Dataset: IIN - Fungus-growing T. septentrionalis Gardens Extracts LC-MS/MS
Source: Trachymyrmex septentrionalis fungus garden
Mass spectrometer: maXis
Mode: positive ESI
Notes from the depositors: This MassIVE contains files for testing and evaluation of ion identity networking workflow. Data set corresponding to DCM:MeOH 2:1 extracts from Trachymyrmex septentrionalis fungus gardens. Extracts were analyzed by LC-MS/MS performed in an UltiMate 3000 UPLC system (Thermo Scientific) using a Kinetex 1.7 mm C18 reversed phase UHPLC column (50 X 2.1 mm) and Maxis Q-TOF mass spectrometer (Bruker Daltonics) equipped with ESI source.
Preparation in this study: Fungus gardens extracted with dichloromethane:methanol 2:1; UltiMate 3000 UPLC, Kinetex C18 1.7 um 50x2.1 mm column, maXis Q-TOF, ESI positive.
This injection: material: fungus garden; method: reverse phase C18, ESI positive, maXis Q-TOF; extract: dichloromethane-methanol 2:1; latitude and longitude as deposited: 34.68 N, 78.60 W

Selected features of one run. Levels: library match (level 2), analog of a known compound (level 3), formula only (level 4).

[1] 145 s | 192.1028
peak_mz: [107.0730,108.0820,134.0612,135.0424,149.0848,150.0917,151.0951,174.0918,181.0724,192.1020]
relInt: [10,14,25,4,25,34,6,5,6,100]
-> Assigned ions: 150.0917 C9H12NO+, 134.0612 C8H8NO+, 108.0820 C7H10N+. Composition C11H14NO2+; not identified further. Class: Pyridines and derivatives.

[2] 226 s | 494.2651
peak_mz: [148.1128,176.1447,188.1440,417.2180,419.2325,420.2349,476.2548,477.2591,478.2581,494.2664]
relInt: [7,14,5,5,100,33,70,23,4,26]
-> Neutral losses: H2O (water) to 476.2548. Level 2: Paraherquamide | C28H35N3O5 | [M+H]+ | CN1C(=O)C23CC4C1(CN2CCC3(C)O)CC1(C(=O)Nc2c1ccc1c2OC=CC(C)(C)O1)C4(C)C. Class: Organoheterocyclic compounds / Azaspirodecane derivatives.

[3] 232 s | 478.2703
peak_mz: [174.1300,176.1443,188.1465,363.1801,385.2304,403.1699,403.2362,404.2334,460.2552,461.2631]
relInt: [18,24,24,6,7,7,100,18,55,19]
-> Assigned ions: 460.2552 C28H34N3O3+, 404.2334 C25H30N3O2+, 403.2362 C26H31N2O2+, 385.2304 C26H29N2O+, 176.1443 C12H18N+. C28H36N3O4+; most likely C28H35N3O4 as [M+H]+. No structure assigned.

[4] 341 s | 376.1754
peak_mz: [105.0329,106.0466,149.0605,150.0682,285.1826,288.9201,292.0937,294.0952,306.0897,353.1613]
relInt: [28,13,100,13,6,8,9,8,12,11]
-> Assigned ions: 149.0605 C9H9O2+, 105.0329 C7H5O+. Triethylene glycol dibenzoate, O=C(OCCOCCOCCOC(=O)c1ccccc1)c1ccccc1; C20H22O6, [M+NH4]+. No standard was run. Class: Benzene and substituted derivatives.
Candidates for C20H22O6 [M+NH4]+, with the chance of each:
- Triethylene glycol dibenzoate, O=C(OCCOCCOCCOC(=O)c1ccccc1)c1ccccc1 0.92
- none of these 0.08

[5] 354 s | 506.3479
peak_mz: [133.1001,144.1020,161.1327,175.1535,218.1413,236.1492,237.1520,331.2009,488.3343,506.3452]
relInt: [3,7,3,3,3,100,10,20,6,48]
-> Main product ions: 488.3343 C29H46NO5+, 236.1492 C10H22NO5+, 144.1020 C7H14NO2+. LDGTS 19:5, C29H47NO6, [M+H]+; lyso-DGTS or lyso-DGTA betaine lipid by its class-specific fragments.

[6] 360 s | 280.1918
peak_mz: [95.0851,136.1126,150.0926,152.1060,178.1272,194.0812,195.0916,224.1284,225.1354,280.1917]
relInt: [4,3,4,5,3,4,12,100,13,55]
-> Assigned ions: 224.1284 C12H18NO3+, 194.0812 C10H12NO3+, 152.1060 C9H14NO+. C16H26NO3+; most likely C16H25NO3 as [M+H]+. No structure assigned.

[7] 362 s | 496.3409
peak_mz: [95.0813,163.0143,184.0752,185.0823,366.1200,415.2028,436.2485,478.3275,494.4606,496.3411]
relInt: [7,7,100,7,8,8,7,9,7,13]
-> Main product ions: 478.3275 C24H49NO6P+, 184.0752 C12H10NO+. Composition C24H51NO7P+; not identified further. Class: Glycerophospholipids.

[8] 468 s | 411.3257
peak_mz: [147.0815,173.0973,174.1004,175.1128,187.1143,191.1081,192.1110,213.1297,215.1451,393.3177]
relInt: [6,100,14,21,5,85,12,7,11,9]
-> Composition C28H43O2+; not identified further. Class: Steroids and steroid derivatives.

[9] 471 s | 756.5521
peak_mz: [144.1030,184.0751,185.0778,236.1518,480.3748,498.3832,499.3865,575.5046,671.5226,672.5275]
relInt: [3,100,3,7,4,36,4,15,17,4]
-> Fragment formulas: 575.5046 C37H67O4+, 184.0751 C12H10NO+. Level 3: PC 34:3 | C42H78NO8P | [M+H]+. Only the total of carbons and double bonds is known.

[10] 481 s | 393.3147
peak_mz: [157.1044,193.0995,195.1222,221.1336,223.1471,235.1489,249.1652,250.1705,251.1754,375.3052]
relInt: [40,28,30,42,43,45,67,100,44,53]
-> Main product ions: 375.3052 C28H39+, 249.1652 C19H21+, 235.1489 C18H19+. Tentative composition C28H41O+.

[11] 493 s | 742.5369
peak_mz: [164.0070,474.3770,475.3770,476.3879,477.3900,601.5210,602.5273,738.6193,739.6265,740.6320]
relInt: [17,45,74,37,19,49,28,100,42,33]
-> Assigned ions: 602.5273 C35H73NO4P+, 601.5210 C39H69O4+, 476.3879 C26H55NO4P+, 475.3770 C30H51O4+. PE 36:3, C41H76NO8P, [M+H]+; phosphatidylethanolamine by its class-specific fragments. Sum composition; the individual chains are not resolved.

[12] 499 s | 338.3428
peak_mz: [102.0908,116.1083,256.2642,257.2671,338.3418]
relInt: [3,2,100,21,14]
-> C22H44NO+; most likely C22H43NO as [M+H]+. No structure assigned. Class: Fatty Acyls.
Candidates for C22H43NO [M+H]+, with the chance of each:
- N-cyclohexylhexadecanamide, CCCCCCCCCCCCCCCC(=O)NC1CCCCC1 0.56
- none of these 0.44

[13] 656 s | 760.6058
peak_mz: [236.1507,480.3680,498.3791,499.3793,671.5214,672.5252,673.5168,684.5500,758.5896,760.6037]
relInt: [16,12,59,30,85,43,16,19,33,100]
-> Peaks explained: 684.5500 C43H74NO5+, 671.5214 C42H71O6+, 499.3793 C32H51O4+, 498.3791 C28H52NO6+, 480.3680 C28H50NO5+, 236.1507 C10H22NO5+. Lipid: DGTS 36:4 (C46H81NO7, [M+H]+). Sum composition; the individual chains are not resolved.
